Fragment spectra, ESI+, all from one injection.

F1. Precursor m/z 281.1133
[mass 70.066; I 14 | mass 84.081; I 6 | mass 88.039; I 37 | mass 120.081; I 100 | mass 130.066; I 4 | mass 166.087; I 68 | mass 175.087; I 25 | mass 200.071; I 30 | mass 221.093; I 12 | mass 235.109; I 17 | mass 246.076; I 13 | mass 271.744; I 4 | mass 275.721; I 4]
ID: Putatively Asp-Phe (C13H16N2O5, [M+H]+): NC(CC(=O)O)C(=O)NC(Cc1ccccc1)C(=O)O. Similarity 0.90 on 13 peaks. RT = 0.9 min.
Annotated peaks: 88.039: C3H6NO2+; 120.081: C8H10N+ phenylalanine immonium; 130.066: C9H8N+; 166.087: C9H12NO2+; 175.087: C10H11N2O+; 200.071: C12H10NO2+ (loss of CH7NO3); 221.093: C11H13N2O3+ (loss of C2H4O2); 235.109: C12H15N2O3+ (loss of CH2O2); 246.076: C13H12NO4+ (loss of H2O + NH3)

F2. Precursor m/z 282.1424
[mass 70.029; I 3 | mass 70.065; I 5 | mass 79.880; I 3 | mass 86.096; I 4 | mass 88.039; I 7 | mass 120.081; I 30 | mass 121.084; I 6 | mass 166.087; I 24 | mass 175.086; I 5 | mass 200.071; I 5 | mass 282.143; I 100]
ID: Likely formula C11H21N3O4 ([M+Na]+, ion C11H21N3NaO4+). Likely class: Carboxylic acids and derivatives. Another ion of the same compound would help confirm this. RT = 1.0 min.
Annotated peaks: 70.029: C3H4NO+; 70.065: C4H8N+; 86.096: C5H12N+; 88.039: C3H6NO2+; 120.081: C8H10N+; 166.087: C9H12NO2+; 175.086: C10H11N2O+; 282.143: C11H21N3NaO4+ (precursor)

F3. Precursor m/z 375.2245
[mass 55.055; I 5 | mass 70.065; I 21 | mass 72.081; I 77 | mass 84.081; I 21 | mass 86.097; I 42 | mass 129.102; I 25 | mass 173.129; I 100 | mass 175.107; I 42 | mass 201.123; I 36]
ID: Likely formula C16H30N4O6 ([M+H]+, ion C16H31N4O6+). RT = 1.2 min.
Ranked candidates for C16H30N4O6 [M+H]+: CCC(C)C(NC(=O)C(N)CO)C(=O)NC(C(=O)NCC(=O)O)C(C)C (in silico) 0.07; CC(C)CC(NC(=O)C(N)CO)C(=O)NC(C(=O)NCC(=O)O)C(C)C (in silico) 0.05; other 0.88
Annotated peaks: 55.055: C4H7+; 70.065: C4H8N+; 72.081: C4H10N+; 84.081: C5H10N+; 86.097: C5H12N+; 129.102: C6H13N2O+; 173.129: C8H17N2O2+; 175.107: C7H15N2O3+; 201.123: C9H17N2O3+

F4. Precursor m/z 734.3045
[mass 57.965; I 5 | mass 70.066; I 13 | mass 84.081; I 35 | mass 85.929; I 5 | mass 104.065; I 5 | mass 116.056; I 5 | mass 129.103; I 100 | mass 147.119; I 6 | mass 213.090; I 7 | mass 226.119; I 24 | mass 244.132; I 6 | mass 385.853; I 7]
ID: Ion formula C29H48N7O13S+; adduct and structure open. Likely class: Polypeptides. RT = 1.3 min.
Annotated peaks: 70.066: C4H8N+; 84.081: C5H10N+; 129.103: C6H13N2O+; 226.119: C10H16N3O3+; 244.132: C11H14N7+

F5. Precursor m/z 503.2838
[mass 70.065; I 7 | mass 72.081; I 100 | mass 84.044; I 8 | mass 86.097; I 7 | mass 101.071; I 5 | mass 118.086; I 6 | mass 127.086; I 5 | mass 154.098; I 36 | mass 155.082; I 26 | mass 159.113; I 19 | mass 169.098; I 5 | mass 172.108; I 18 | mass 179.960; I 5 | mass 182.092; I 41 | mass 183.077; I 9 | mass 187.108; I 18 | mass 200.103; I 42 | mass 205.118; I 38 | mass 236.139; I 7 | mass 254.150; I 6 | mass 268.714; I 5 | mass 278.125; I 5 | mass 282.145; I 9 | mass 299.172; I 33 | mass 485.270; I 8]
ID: Likely formula C21H38N6O8 ([M+H]+, ion C21H39N6O8+). Likely class: Carboxylic acids and derivatives. RT = 1.9 min.
Ranked candidates for C21H38N6O8 [M+H]+: CC(NC(=O)C(N)CCC(N)=O)C(=O)NC(C(=O)NC(CO)C(=O)NC(C(=O)O)C(C)C)C(C)C (in silico) 0.22; other 0.78
Annotated peaks: 70.065: C4H8N+; 72.081: C4H10N+; 84.044: C4H6NO+; 86.097: C5H12N+; 101.071: C4H9N2O+; 118.086: C5H12NO2+; 127.086: C6H11N2O+; 154.098: C7H12N3O+; 155.082: C7H11N2O2+; 159.113: C7H15N2O2+; 169.098: C8H13N2O2+; 172.108: C7H14N3O2+; 182.092: C8H12N3O2+; 183.077: C8H11N2O3+; 187.108: C8H15N2O3+; 200.103: C8H14N3O3+; 205.118: C8H17N2O4+; 254.150: C12H20N3O3+; 282.145: C13H20N3O4+; 299.172: C13H23N4O4+; 485.270: C21H37N6O7+ (loss of H2O)

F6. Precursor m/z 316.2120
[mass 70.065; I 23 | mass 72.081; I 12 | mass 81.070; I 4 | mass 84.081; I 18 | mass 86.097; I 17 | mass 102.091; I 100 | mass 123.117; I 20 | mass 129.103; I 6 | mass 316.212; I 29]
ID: Likely formula C16H29NO5 ([M+H]+, ion C16H30NO5+). RT = 2.0 min.
Ranked candidates for C16H29NO5 [M+H]+: COC(=O)CCC(=O)OCCN1C(C)(C)CC(O)CC1(C)C 0.10; CC1(C)CC(OC(=O)CCCC(=O)O)CC(C)(C)N1CCO (in silico) 0.04; COC(=O)CCC(=O)OC1CC(C)(C)N(CCO)C(C)(C)C1 (in silico) 0.04; other 0.82
Annotated peaks: 70.065: C4H8N+; 72.081: C4H10N+; 81.070: C6H9+; 84.081: C5H10N+; 86.097: C5H12N+; 102.091: C5H12NO+; 123.117: C9H15+; 316.212: C16H30NO5+ (precursor)

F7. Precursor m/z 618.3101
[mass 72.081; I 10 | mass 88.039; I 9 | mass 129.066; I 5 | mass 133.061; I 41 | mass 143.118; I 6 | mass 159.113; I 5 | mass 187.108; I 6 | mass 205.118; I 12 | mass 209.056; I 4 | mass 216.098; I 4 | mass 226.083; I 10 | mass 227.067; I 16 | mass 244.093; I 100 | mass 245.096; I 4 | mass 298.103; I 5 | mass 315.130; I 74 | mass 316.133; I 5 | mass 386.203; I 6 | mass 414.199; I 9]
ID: Likely formula C25H43N7O11 ([M+H]+, ion C25H44N7O11+). Likely class: Carboxylic acids and derivatives. RT = 2.1 min.
Ranked candidates for C25H43N7O11 [M+H]+: CC(NC(=O)C(CCC(N)=O)NC(=O)C(N)CC(=O)O)C(=O)NC(C(=O)NC(CO)C(=O)NC(C(=O)O)C(C)C)C(C)C (in silico) 0.15; other 0.85
Annotated peaks: 72.081: C4H10N+; 88.039: C3H6NO2+; 129.066: C5H9N2O2+; 133.061: C4H9N2O3+; 143.118: C7H15N2O+; 159.113: C7H15N2O2+; 187.108: C8H15N2O3+; 205.118: C8H17N2O4+; 209.056: C9H9N2O4+; 216.098: C8H14N3O4+; 226.083: C9H12N3O4+; 227.067: C9H11N2O5+; 244.093: C9H14N3O5+; 298.103: C12H16N3O6+

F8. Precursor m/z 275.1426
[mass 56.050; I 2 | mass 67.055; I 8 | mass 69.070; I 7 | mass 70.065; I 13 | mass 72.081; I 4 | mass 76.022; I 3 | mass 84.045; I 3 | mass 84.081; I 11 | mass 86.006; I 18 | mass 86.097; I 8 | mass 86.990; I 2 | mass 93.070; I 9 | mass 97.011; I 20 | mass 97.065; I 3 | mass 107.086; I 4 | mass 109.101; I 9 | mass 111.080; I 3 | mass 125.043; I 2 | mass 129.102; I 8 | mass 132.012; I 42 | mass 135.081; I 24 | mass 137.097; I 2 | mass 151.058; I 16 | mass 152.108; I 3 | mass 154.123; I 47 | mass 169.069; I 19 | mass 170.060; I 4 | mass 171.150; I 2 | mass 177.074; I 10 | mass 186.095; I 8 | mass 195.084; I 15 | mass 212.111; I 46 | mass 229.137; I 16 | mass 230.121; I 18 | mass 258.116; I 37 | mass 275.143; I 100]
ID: Likely formula C12H22N2O3S ([M+H]+, ion C12H23N2O3S+). Likely class: Carboxylic acids and derivatives. RT = 2.2 min.
Ranked candidates for C12H22N2O3S [M+H]+: NC(=O)CCCCCCCC1NC(C(=O)O)CS1 (in silico) 0.13; other 0.87
Annotated peaks: 56.050: C3H6N+; 67.055: C5H7+; 69.070: C5H9+; 70.065: C4H8N+; 72.081: C4H10N+; 76.022: C2H6NS+; 84.045: C4H6NO+; 84.081: C5H10N+; 86.006: C3H4NS+; 86.097: C5H12N+; 86.990: C3H3OS+; 93.070: C7H9+; 97.011: C5H5S+; 97.065: C6H9O+; 107.086: C8H11+; 109.101: C8H13+; 111.080: C7H11O+; 125.043: C7H9S+; 129.102: C6H13N2O+; 132.012: C4H6NO2S+; 135.081: C9H11O+; 137.097: C9H13O+; 151.058: C9H11S+; 152.108: C9H14NO+; 154.123: C9H16NO+; 169.069: C9H13OS+; 171.150: C9H19N2O+; 177.074: C11H13S+ (loss of CH10N2O3); 186.095: C9H16NOS+ (loss of C3H7NO2); 195.084: C11H15OS+ (loss of CH8N2O2); 212.111: C11H18NOS+ (loss of CH5NO2); 229.137: C11H21N2OS+ (loss of CH2O2); 230.121: C11H20NO2S+ (loss of CH3NO); 258.116: C12H20NO3S+ (loss of NH3); 275.143: C12H23N2O3S+ (precursor)

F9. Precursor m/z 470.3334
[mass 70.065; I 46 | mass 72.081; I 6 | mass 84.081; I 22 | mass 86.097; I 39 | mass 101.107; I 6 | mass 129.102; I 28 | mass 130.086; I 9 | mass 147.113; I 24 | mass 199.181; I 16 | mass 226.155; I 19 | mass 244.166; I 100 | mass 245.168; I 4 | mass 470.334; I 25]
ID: Ion formula C23H44N5O5+; adduct and structure open. Likely class: Polypeptides. RT = 2.4 min.
Annotated peaks: 70.065: C4H8N+; 72.081: C4H10N+; 84.081: C5H10N+; 86.097: C5H12N+; 101.107: C5H13N2+; 129.102: C6H13N2O+; 130.086: C6H12NO2+; 147.113: C6H15N2O2+; 199.181: C11H23N2O+; 226.155: C11H20N3O2+; 244.166: C11H22N3O3+; 470.334: C23H44N5O5+ (precursor)

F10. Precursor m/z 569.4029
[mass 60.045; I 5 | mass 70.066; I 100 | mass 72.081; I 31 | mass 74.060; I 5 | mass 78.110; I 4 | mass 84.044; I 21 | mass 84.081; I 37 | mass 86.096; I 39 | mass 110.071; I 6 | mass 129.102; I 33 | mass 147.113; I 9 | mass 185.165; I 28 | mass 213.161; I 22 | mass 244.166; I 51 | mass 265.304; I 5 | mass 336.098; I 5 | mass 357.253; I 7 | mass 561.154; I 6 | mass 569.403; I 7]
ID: Likely formula C28H52N6O6 ([M+H]+, ion C28H53N6O6+). Likely class: Polypeptides. RT = 2.5 min.
Annotated peaks: 60.045: C2H6NO+; 70.066: C4H8N+; 72.081: C4H10N+; 74.060: C3H8NO+; 84.044: C4H6NO+; 84.081: C5H10N+; 86.096: C5H12N+; 110.071: C5H8N3+; 129.102: C6H13N2O+; 147.113: C6H15N2O2+; 185.165: C10H21N2O+; 213.161: C11H21N2O2+; 244.166: C11H22N3O3+; 569.403: C28H53N6O6+ (precursor)

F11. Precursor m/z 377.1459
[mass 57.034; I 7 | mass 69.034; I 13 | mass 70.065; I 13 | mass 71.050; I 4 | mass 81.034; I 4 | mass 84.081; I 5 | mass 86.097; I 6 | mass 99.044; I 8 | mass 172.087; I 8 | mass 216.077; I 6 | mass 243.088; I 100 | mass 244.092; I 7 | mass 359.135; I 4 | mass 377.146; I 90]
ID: [M+H]+, C17H20N4O6, Cc1cc2nc3c(=O)[nH]c(=O)nc-3n(CC(O)C(O)C(O)CO)c2cc1C, Riboflavin [level 2]. RT = 2.5 min.
Annotated peaks: 57.034: C3H5O+; 69.034: C4H5O+; 71.050: C4H7O+; 81.034: C5H5O+; 99.044: C5H7O2+; 172.087: C10H10N3+; 216.077: C11H10N3O2+; 243.088: C12H11N4O2+; 359.135: C17H19N4O5+ (loss of H2O); 377.146: C17H21N4O6+ (precursor)

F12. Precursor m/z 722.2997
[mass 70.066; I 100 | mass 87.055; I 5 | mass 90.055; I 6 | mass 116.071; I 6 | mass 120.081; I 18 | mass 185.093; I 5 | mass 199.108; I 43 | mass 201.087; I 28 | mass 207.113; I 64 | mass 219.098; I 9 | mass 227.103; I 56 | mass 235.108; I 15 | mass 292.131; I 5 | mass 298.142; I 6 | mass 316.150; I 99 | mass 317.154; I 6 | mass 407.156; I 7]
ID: Likely formula C31H43N7O13 ([M+H]+, ion C31H44N7O13+). Likely class: Polypeptides. RT = 2.5 min.
Ranked candidates for C31H43N7O13 [M+H]+: CC(NC(=O)C(CCC(=O)O)NC(=O)C1CCCN1C(=O)C(CC(=O)O)NC(=O)CNC(=O)C(Cc1ccccc1)NC(=O)C(N)CO)C(=O)O (in silico) 0.17; other 0.83
Annotated peaks: 70.066: C4H8N+; 87.055: C3H7N2O+; 90.055: C3H8NO2+; 116.071: C5H10NO2+; 120.081: C8H10N+; 185.093: C8H13N2O3+; 199.108: C9H15N2O3+; 201.087: C8H13N2O4+; 207.113: C11H15N2O2+; 219.098: C8H15N2O5+; 235.108: C12H15N2O3+; 298.142: C14H16N7O+; 316.150: C13H22N3O6+

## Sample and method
Organism: Mus musculus
Acquired on: Q Exactive
Study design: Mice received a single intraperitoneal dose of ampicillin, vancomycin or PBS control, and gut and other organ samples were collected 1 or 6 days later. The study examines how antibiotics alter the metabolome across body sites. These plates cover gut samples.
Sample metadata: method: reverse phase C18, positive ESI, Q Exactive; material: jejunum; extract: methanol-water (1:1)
Project: ABX 3D Mouse Plates 1-16
